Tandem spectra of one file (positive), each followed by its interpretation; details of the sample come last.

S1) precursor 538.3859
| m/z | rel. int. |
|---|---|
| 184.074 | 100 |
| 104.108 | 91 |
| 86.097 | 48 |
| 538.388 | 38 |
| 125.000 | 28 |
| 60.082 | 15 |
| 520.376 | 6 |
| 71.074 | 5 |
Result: Fragments are those of a lysophosphatidylcholine. Mass fits LPC 19:0, C27H56NO7P, as [M+H]+. Observed at 3.1 min.
Peak formulas, by exact mass: 60.082 = C3H10N+; 86.097 = C5H12N+; 104.108 = C5H14NO+; 125.000 = C2H6O4P+; 184.074 = C5H15NO4P+; 520.376 = C27H55NO6P+ loss of H2O; 538.388 = precursor

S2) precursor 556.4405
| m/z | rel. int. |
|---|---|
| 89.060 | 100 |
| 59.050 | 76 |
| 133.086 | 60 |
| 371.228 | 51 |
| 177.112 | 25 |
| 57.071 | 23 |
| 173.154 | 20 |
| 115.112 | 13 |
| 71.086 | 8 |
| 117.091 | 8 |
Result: Ion formula C28H62NO9+; adduct and structure open. Likely class: Organooxygen compounds. Observed at 3.1 min.
Peak formulas, by exact mass: 57.071 = C4H9+; 59.050 = C3H7O+; 71.086 = C5H11+; 89.060 = C4H9O2+; 115.112 = C7H15O+; 117.091 = C6H13O2+; 133.086 = C6H13O3+; 173.154 = C10H21O2+; 177.112 = C8H17O4+; 371.228 = C16H35O9+ loss of C12H27N

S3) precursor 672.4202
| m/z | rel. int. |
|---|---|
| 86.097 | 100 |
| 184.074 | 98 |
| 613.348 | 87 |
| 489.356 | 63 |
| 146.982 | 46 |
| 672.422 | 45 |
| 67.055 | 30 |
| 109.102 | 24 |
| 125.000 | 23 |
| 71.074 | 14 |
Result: Ion formula C33H64NNaO9P+; adduct and structure open. Likely class: Glycerophospholipids. Observed at 3.1 min.
Peak formulas, by exact mass: 67.055 = C5H7+; 86.097 = C5H12N+; 109.102 = C8H13+; 146.982 = C2H5NaO4P+; 489.356 = C28H50NaO5+ loss of C5H14NO4P; 613.348 = C30H55NaO9P+ loss of C3H9N; 672.422 = precursor

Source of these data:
Sample origin: Mus musculus
Instrument: Q Exactive Plus
Preparation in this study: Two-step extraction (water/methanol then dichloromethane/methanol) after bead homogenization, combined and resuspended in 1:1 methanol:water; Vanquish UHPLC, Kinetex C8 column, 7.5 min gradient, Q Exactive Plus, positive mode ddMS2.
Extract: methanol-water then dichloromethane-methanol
Latitude and longitude as deposited: 35.19 N, 97.44 W
Treatment: influenza A virus infection
Health: influenza
Material: lung tissue
Method: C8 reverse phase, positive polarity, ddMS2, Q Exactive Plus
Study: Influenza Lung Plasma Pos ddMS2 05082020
